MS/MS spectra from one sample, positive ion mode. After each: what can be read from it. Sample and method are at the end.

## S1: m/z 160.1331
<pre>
- 62.0604; 100 C2H8NO+
- 71.0858; 40 C5H11+
- 99.0804; 24 C6H11O+
- 100.0508; 2
- 105.0700; 9
- 113.9640; 3
- 119.0853; 3
- 131.9742; 3
- 133.0647; 5
- 137.0277; 2
- 142.1224; 10 C8H16NO+
- 143.1065; 20 C8H15O2+
- 155.0376; 4
- 160.1333; 5 C8H18NO2+ (precursor)
</pre>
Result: Ion formula C8H18NO2+; adduct and structure open. Likely class: Organonitrogen compounds. RT 2.5 min.

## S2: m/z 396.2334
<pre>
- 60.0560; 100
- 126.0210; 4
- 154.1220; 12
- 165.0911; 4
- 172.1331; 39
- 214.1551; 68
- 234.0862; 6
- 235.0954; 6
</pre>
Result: Not annotated. RT 2.2 min.

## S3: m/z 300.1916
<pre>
- 60.0560; 58
- 70.0654; 15 C4H8N+
- 86.0713; 15 C3H8N3+
- 97.0397; 12 C4H5N2O+
- 116.0706; 11 C5H10NO2+
- 140.0818; 19 C6H10N3O+
- 143.1064; 11 C8H15O2+
- 167.1177; 33 C9H15N2O+
- 183.1014; 20 C10H15O3+
- 185.0806; 17 C9H13O4+
- 259.0650; 15
- 264.1707; 23 C14H22N3O2+
- 282.1810; 47 C14H24N3O3+
- 300.1914; 100 C14H26N3O4+ (precursor)
</pre>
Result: Best ion formula, uncertain: C14H26N3O4+. RT 2.2 min.

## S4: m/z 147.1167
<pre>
- 55.0547; 1
- 69.0701; 2
- 79.0543; 2 C6H7+
- 91.0541; 42 C7H7+
- 103.0541; 1
- 104.0619; 4
- 105.0698; 26 C8H9+
- 117.0697; 1
- 119.0489; 1
- 119.0854; 14 C9H11+
- 124.0147; 1
- 129.0695; 1
- 145.1009; 1
- 147.1166; 100 C11H15+ (precursor)
</pre>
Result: Ion formula C11H15+; adduct and structure open. RT 2.4 min.

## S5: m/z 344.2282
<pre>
- 60.0561; 13
- 73.0648; 1
- 87.0441; 2
- 89.0597; 100 C4H9O2+ from *CCOCCO
- 107.0705; 2
- 133.0858; 65 C6H13O3+ from *CCOCCOCCO
- 167.1066; 1
- 177.1119; 15 C8H17O4+ from *CCOCCOCCOCCO
- 195.1220; 1
- 221.1385; 3
- 239.1490; 2
- 283.1746; 4
- 326.2067; 4
- 327.2010; 24 C14H31O8+
</pre>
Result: [M+NH4]+ of C14H30O8: heptaethylene glycol, OCCOCCOCCOCCOCCOCCOCCO. Likely class: Organooxygen compounds. RT 2.3 min.
Ranked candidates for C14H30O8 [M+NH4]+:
heptaethylene glycol, OCCOCCOCCOCCOCCOCCOCCO (95%)
something else (5%)

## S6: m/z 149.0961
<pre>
- 69.0338; 3
- 79.0543; 3
- 91.0542; 10 C7H7+
- 93.0699; 9 C7H9+
- 95.0491; 4 C6H7O+
- 105.0335; 100 C7H5O+
- 105.0698; 7 C8H9+
- 107.0855; 6 C8H11+
- 109.0647; 2
- 116.0619; 2
- 121.0647; 9 C8H9O+
- 121.1011; 15 C9H13+
- 131.0854; 14 C10H11+
- 149.0960; 62 C10H13O+ (precursor)
</pre>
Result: Ion formula C10H13O+; adduct and structure open. RT 2.4 min.

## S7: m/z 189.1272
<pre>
- 69.0338; 3 C4H5O+
- 105.0698; 4 C8H9+
- 119.0854; 9 C9H11+
- 131.0855; 4 C10H11+
- 143.0856; 4 C11H11+
- 145.1011; 14 C11H13+
- 147.0804; 8 C10H11O+
- 147.1167; 18 C11H15+
- 156.0934; 21 C12H12+•
- 159.1168; 11 C12H15+
- 161.0960; 4 C11H13O+
- 171.1167; 56 C13H15+
- 174.1038; 6 C12H14O+•
- 189.1272; 100 C13H17O+ (precursor)
</pre>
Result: Ion formula C13H17O+; adduct and structure open. RT 2.3 min.

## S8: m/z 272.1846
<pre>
- 58.0656; 100 C3H8N+
- 60.0561; 29
- 81.0701; 11 C6H9+
- 84.0809; 7 C5H10N+
- 115.0389; 6 C5H7O3+
- 123.1167; 29 C9H15+
- 140.1432; 9 C9H18N+
- 155.1063; 9 C9H15O2+
- 194.1169; 4 C11H16NO2+
- 230.1377; 4
- 236.1399; 4
- 240.1709; 18
- 254.1494; 13
- 272.1860; 85 C14H26NO4+ (precursor)
</pre>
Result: Ion C14H26NO4+, likely [M+H]+ of C14H25NO4; structure open. Likely class: Fatty Acyls. RT 2.2 min.
Ranked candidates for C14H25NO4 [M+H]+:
COC(=O)CCC(=O)OC1CC(C)(C)NC(C)(C)C1 (25%)
CC1(C)CC(OC(=O)CCCC(=O)O)CC(C)(C)N1 (23%)
CC(CC(=O)OC1CC(C)(C)NC(C)(C)C1)C(=O)O (4%)
something else (48%)

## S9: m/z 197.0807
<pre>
- 73.0286; 25 C3H5O2+
- 95.0489; 3
- 109.0645; 3
- 110.0361; 2
- 125.0596; 25 C7H9O2+
- 137.0596; 5 C8H9O2+
- 137.0957; 3
- 149.0597; 3
- 151.0389; 100 C8H7O3+
- 151.0746; 4
- 165.0546; 2
- 179.0703; 28 C10H11O3+
- 182.0574; 21 C9H10O4+•
- 197.0814; 14 C10H13O4+ (precursor)
</pre>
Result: Ion formula C10H13O4+; adduct and structure open. RT 2.0 min.

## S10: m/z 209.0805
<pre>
- 121.0647; 15 C8H9O+
- 123.0803; 14 C8H11O+
- 149.0595; 20 C9H9O2+
- 149.0958; 28
- 151.0755; 17 C9H11O2+
- 163.1114; 14
- 166.0621; 40 C9H10O3+•
- 177.0548; 20 C10H9O3+
- 178.0622; 100 C10H10O3+•
- 179.0335; 15 C9H7O4+
- 181.0856; 26 C10H13O3+
- 191.1064; 13
- 194.0572; 62 C10H10O4+•
- 209.0801; 80 C11H13O4+ (precursor)
</pre>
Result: Ion formula C11H13O4+; adduct and structure open. RT 2.1 min.

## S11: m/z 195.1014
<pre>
- 93.0699; 13 C7H9+
- 107.0491; 70 C7H7O+
- 107.0853; 19 C8H11+
- 109.0648; 15 C7H9O+
- 121.0839; 17
- 135.0803; 64 C9H11O+
- 137.0961; 41 C9H13O+
- 149.0960; 21 C10H13O+
- 153.0909; 31 C9H13O2+
- 163.0753; 40 C10H11O2+
- 167.0702; 32 C9H11O3+
- 177.0908; 15 C11H13O2+
- 177.1273; 13
- 195.1015; 100 C11H15O3+ (precursor)
</pre>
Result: Formula only (level 4): ion C11H15O3+; adduct uncertain. RT 2.5 min.

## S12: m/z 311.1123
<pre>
- 182.0570; 28 C9H10O4+•
- 191.0705; 15 C11H11O3+
- 192.0778; 23 C11H12O3+•
- 197.0806; 89 C10H13O4+
- 206.0574; 30 C11H10O4+•
- 221.0806; 100 C12H13O4+
- 223.0957; 14 C12H15O4+
- 236.0678; 30 C12H12O5+•
- 247.0955; 17 C14H15O4+
- 251.0909; 17 C13H15O5+
- 275.0912; 17 C15H15O5+
- 293.1010; 14 C15H17O6+
- 293.1340; 13
- 311.1128; 12 C15H19O7+ (precursor)
</pre>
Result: Ion formula C15H19O7+; adduct and structure open. RT 2.1 min.

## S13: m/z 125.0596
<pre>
- 55.9348; 13
- 65.0389; 36 C5H5+
- 69.0338; 20 C4H5O+
- 79.0544; 22 C6H7+
- 81.0700; 12 C6H9+
- 83.0492; 19 C5H7O+
- 84.9598; 18
- 93.0336; 11 C6H5O+
- 95.0127; 16 C5H3O2+
- 97.0647; 26 C6H9O+
- 107.0854; 21
- 110.0362; 52 C6H6O2+•
- 111.0440; 84 C6H7O2+
- 125.0596; 100 C7H9O2+ (precursor)
</pre>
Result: Ion formula C7H9O2+; adduct and structure open. Possibly formed in the source. RT 2.1 min.

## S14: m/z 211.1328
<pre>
- 71.0494; 13 C4H7O+
- 93.0699; 6 C7H9+
- 95.0491; 26 C6H7O+
- 95.0855; 3
- 99.0440; 100 C5H7O2+
- 107.0854; 3
- 109.0648; 21 C7H9O+
- 133.1010; 6 C10H13+
- 135.0803; 12 C9H11O+
- 151.1117; 10 C10H15O+
- 153.0909; 10 C9H13O2+
- 169.1222; 26 C10H17O2+
- 175.1116; 3
- 211.1323; 4 C12H19O3+ (precursor)
</pre>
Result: Ion formula C12H19O3+; adduct and structure open. RT 2.3 min.

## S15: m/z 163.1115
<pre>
- 79.0543; 7 C6H7+
- 91.0542; 5 C7H7+
- 93.0699; 9 C7H9+
- 95.0491; 4 C6H7O+
- 105.0335; 100 C7H5O+
- 105.0697; 7 C8H9+
- 107.0490; 8 C7H7O+
- 107.0854; 9 C8H11+
- 117.0697; 6 C9H9+
- 121.0646; 5 C8H9O+
- 121.1012; 4 C9H13+
- 135.0802; 14 C9H11O+
- 145.1012; 10 C11H13+
- 163.1115; 30 C11H15O+ (precursor)
</pre>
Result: Ion formula C11H15O+; adduct and structure open. RT 2.1 min.

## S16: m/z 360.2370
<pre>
- 60.0560; 15
- 62.0604; 7 C2H8NO+
- 81.0700; 12 C6H9+
- 84.0810; 7 C5H10N+
- 99.0442; 6 C5H7O2+
- 102.0913; 59 C5H12NO+
- 106.0860; 12 C4H12NO2+
- 115.0390; 7 C5H7O3+
- 123.1167; 33 C9H15+
- 146.1175; 100 C7H16NO2+
- 159.0650; 20 C7H11O4+
- 172.1332; 6 C9H18NO2+
- 260.1496; 9 C12H22NO5+
- 360.2389; 96 C18H34NO6+ (precursor)
</pre>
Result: Ion C18H34NO6+, likely [M+H]+ of C18H33NO6; structure open. RT 2.5 min.
Ranked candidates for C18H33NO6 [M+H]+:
COC(=O)CCC(=O)OC1CC(C)(C)N(OCC(C)(C)O)C(C)(C)C1 (4%)
CC(C)(O)CON1C(C)(C)CC(OC(=O)CCCC(=O)O)CC1(C)C (3%)
CC1(C)CC(O)CC(C)(C)N1CCOCCOC(=O)CCCC(=O)O (in silico) (3%)
something else (90%)

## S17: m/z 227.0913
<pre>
- 109.0648; 8 C7H9O+
- 135.0440; 6 C8H7O2+
- 137.0597; 8 C8H9O2+
- 139.0752; 16 C8H11O2+
- 152.0466; 9
- 155.0703; 8 C8H11O3+
- 163.0389; 7 C9H7O3+
- 166.0623; 21 C9H10O3+•
- 167.0701; 100 C9H11O3+
- 178.0622; 61 C10H10O3+•
- 181.0857; 19 C10H13O3+
- 195.0649; 22 C10H11O4+
- 209.0806; 41 C11H13O4+
- 227.0910; 22 C11H15O5+ (precursor)
</pre>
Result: Ion C11H15O5+, likely [M+H]+ of C11H14O5; structure open. RT 2.1 min.

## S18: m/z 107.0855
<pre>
- 65.0389; 8 C5H5+
- 67.0545; 5 C5H7+
- 79.0544; 58 C6H7+
- 91.0542; 100 C7H7+
- 92.0620; 3
- 95.0490; 5
- 97.0075; 3
- 105.0450; 1
- 105.0698; 38
- 107.0854; 88 C8H11+ (precursor)
</pre>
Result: Ion formula C8H11+; adduct and structure open. RT 2.4 min.

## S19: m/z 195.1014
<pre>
- 79.0544; 6 C6H7+
- 105.0700; 8 C8H9+
- 107.0490; 100 C7H7O+
- 107.0853; 6 C8H11+
- 113.0595; 7 C6H9O2+
- 135.0802; 53 C9H11O+
- 136.0478; 7
- 138.0660; 7
- 139.0750; 11 C8H11O2+
- 163.0752; 75 C10H11O2+
- 167.0701; 58 C9H11O3+
- 180.0370; 18
- 180.0778; 14 C10H12O3+•
- 195.1014; 76 C11H15O3+ (precursor)
</pre>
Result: Ion formula C11H15O3+; adduct and structure open. RT 2.1 min.

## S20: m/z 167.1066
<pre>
- 71.0495; 5 C4H7O+
- 79.0543; 9 C6H7+
- 81.0700; 9 C6H9+
- 93.0698; 10 C7H9+
- 99.0440; 4 C5H7O2+
- 107.0491; 5 C7H7O+
- 107.0855; 28 C8H11+
- 109.0648; 100 C7H9O+
- 121.1011; 11 C9H13+
- 125.0960; 15 C8H13O+
- 131.0852; 8 C10H11+
- 149.0602; 5
- 149.0961; 26 C10H13O+
- 167.1066; 45 C10H15O2+ (precursor)
</pre>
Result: Ion formula C10H15O2+; adduct and structure open. RT 2.3 min.

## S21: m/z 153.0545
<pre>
- 67.0546; 4 C5H7+
- 79.0543; 4 C6H7+
- 93.0699; 7
- 95.0127; 8 C5H3O2+
- 95.0491; 61 C6H7O+
- 107.0854; 10
- 109.0648; 4
- 110.0362; 42 C6H6O2+•
- 111.0440; 4
- 111.0803; 6
- 125.0596; 100 C7H9O2+
- 135.0803; 8
- 139.0389; 3
- 153.0546; 43 C8H9O3+ (precursor)
</pre>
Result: Ion formula C8H9O3+; adduct and structure open. Possibly formed in the source. RT 2.2 min.

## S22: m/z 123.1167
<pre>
- 55.0548; 3
- 57.0703; 7 C4H9+
- 67.0545; 21 C5H7+
- 72.9374; 4
- 79.0543; 9 C6H7+
- 81.0700; 100 C6H9+
- 90.9476; 4
- 93.0698; 4 C7H9+
- 95.0491; 9
- 95.0855; 30 C7H11+
- 105.0336; 3
- 105.0698; 2
- 121.1010; 2
- 123.1167; 68 C9H15+ (precursor)
</pre>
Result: Ion formula C9H15+; adduct and structure open. RT 2.3 min.

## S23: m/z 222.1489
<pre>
- 58.0654; 3
- 60.0558; 7
- 70.0653; 2
- 87.0441; 56 C4H7O2+
- 102.0909; 4 C5H12NO+
- 117.0694; 3
- 123.1165; 3
- 132.8368; 3
- 136.1119; 93 C9H14N+
- 163.0753; 3
- 174.0588; 3
- 205.0422; 6
- 222.1480; 100 C13H20NO2+ (precursor)
</pre>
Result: Ion formula C13H20NO2+; adduct and structure open. RT 2.0 min.

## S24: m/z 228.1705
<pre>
- 60.0560; 52
- 81.0700; 9 C6H9+
- 93.0697; 6 C7H9+
- 95.0854; 7 C7H11+
- 96.0804; 7 C6H10N+
- 107.0852; 6 C8H11+
- 123.1169; 10 C9H15+
- 125.0965; 7 C8H13O+
- 151.1118; 16 C10H15O+
- 168.1381; 37 C10H18NO+
- 186.1487; 51 C10H20NO2+
- 192.1487; 6 C11H18N3+
- 210.1603; 15 C11H20N3O+
- 228.1708; 100 C11H22N3O2+ (precursor)
</pre>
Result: Best ion formula, uncertain: C11H22N3O2+. RT 2.0 min.

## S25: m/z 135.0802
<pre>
- 55.0183; 13 C3H3O+
- 69.0338; 12 C4H5O+
- 79.0544; 42 C6H7+
- 91.0542; 41 C7H7+
- 93.0698; 21 C7H9+
- 95.0490; 5 C6H7O+
- 105.0698; 21 C8H9+
- 107.0490; 15 C7H7O+
- 107.0854; 64 C8H11+
- 109.0647; 13 C7H9O+
- 115.0542; 13
- 117.0697; 24 C9H9+
- 119.0605; 4
- 135.0803; 100 C9H11O+ (precursor)
</pre>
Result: Ion formula C9H11O+; adduct and structure open. RT 2.2 min.

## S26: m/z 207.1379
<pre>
- 81.0700; 10 C6H9+
- 85.0285; 100 C4H5O2+
- 107.0854; 8 C8H11+
- 109.1011; 19 C8H13+
- 119.0854; 9 C9H11+
- 121.1011; 12 C9H13+
- 123.1167; 92 C9H15+
- 125.0596; 13 C7H9O2+
- 147.0803; 8 C10H11O+
- 147.1167; 12 C11H15+
- 149.0960; 35 C10H13O+
- 161.0960; 7 C11H13O+
- 189.1273; 17 C13H17O+
- 207.1378; 83 C13H19O2+ (precursor)
</pre>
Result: Ion formula C13H19O2+; adduct and structure open. RT 2.3 min.

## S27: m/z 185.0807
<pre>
- 110.0361; 7
- 111.0440; 2 C6H7O2+
- 123.0440; 1 C7H7O2+
- 125.0596; 45 C7H9O2+
- 127.0388; 1 C6H7O3+
- 139.0388; 4 C7H7O3+
- 153.0545; 100 C8H9O3+
- 154.0623; 30 C8H10O3+•
- 155.0703; 1 C8H11O3+
- 170.0572; 6
- 185.0807; 34 C9H13O4+ (precursor)
</pre>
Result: Level 2: 3,4,5-Trimethoxyphenol | C9H12O4 | [M+H]+ | c1c(O)cc(OC)c(OC)c1OC. Belongs to Benzenoids / Phenols. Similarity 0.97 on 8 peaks. RT 2.2 min.

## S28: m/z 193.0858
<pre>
- 91.0542; 10 C7H7+
- 93.0699; 14 C7H9+
- 105.0698; 19 C8H9+
- 107.0855; 12 C8H11+
- 121.0647; 7 C8H9O+
- 133.0647; 13 C9H9O+
- 133.1010; 19
- 135.0802; 90 C9H11O+
- 150.0674; 8
- 151.1118; 7
- 161.0596; 8 C10H9O2+
- 175.1114; 12
- 179.0337; 10
- 193.0857; 100 C11H13O3+ (precursor)
</pre>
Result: Ion formula C11H13O3+; adduct and structure open. RT 2.2 min.

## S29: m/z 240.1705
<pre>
- 60.0561; 36
- 94.0651; 13 C6H8N+
- 125.0962; 11 C8H13O+
- 136.0869; 36 C7H10N3+
- 155.1064; 5 C9H15O2+
- 162.1273; 4 C11H16N+
- 163.1115; 10 C11H15O+
- 180.1379; 11 C11H18NO+
- 181.1219; 4 C11H17O2+
- 184.1445; 7 C9H18N3O+
- 198.1494; 6 C11H20NO2+
- 204.1498; 8 C12H18N3+
- 222.1601; 29 C12H20N3O+
- 240.1710; 100 C12H22N3O2+ (precursor)
</pre>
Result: Ion formula C12H22N3O2+; adduct and structure open. RT 2.4 min.

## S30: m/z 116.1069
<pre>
- 57.0340; 2 C3H5O+
- 57.0703; 3 C4H9+
- 70.0654; 1 C4H8N+
- 71.0495; 2 C4H7O+
- 71.0858; 19 C5H11+
- 74.0603; 25 C3H8NO+
- 74.9379; 2
- 81.0699; 1
- 86.0601; 2 C4H8NO+
- 88.0757; 17 C4H10NO+
- 92.9482; 1
- 98.0964; 1 C6H12N+
- 99.0803; 4 C6H11O+
- 116.1069; 100 C6H14NO+ (precursor)
</pre>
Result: Ion formula C6H14NO+; adduct and structure open. Likely class: Fatty Acyls. RT 2.4 min.

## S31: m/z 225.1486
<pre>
- 72.0810; 16
- 81.0699; 14 C6H9+
- 85.0285; 100 C4H5O2+
- 99.0440; 18 C5H7O2+
- 107.0855; 11 C8H11+
- 109.1011; 14 C8H13+
- 121.1011; 15 C9H13+
- 123.1167; 95 C9H15+
- 125.0596; 8 C7H9O2+
- 147.1168; 9 C11H15+
- 149.0960; 18 C10H13O+
- 167.1067; 9 C10H15O2+
- 207.1377; 22 C13H19O2+
- 225.1453; 13
</pre>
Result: Ion formula C13H21O3+; adduct and structure open. RT 2.3 min.

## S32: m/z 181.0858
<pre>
- 72.0811; 43
- 93.0699; 25 C7H9+
- 95.0491; 44 C6H7O+
- 99.0440; 43 C5H7O2+
- 111.0805; 16 C7H11O+
- 121.0647; 22 C8H9O+
- 123.0803; 16 C8H11O+
- 135.0803; 69 C9H11O+
- 136.1120; 26
- 139.0753; 15 C8H11O2+
- 153.0909; 18 C9H13O2+
- 163.0753; 60 C10H11O2+
- 171.0649; 24
- 181.0856; 100 C10H13O3+ (precursor)
</pre>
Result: Ion formula C10H13O3+; adduct and structure open. RT 2.0 min.

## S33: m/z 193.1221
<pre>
- 59.0495; 7 C3H7O+
- 91.0543; 8 C7H7+
- 93.0699; 17 C7H9+
- 105.0697; 25 C8H9+
- 107.0853; 12 C8H11+
- 121.0645; 7 C8H9O+
- 133.0647; 18 C9H9O+
- 133.1010; 25 C10H13+
- 135.0802; 100 C9H11O+
- 151.1116; 9 C10H15O+
- 161.0596; 20
- 175.1119; 10 C12H15O+
- 179.0338; 8
- 193.1214; 21 C12H17O2+ (precursor)
</pre>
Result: Ion formula C12H17O2+; adduct and structure open. RT 2.1 min.

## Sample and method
Source given for the study: environmental samples
Acquired on: Q Exactive
This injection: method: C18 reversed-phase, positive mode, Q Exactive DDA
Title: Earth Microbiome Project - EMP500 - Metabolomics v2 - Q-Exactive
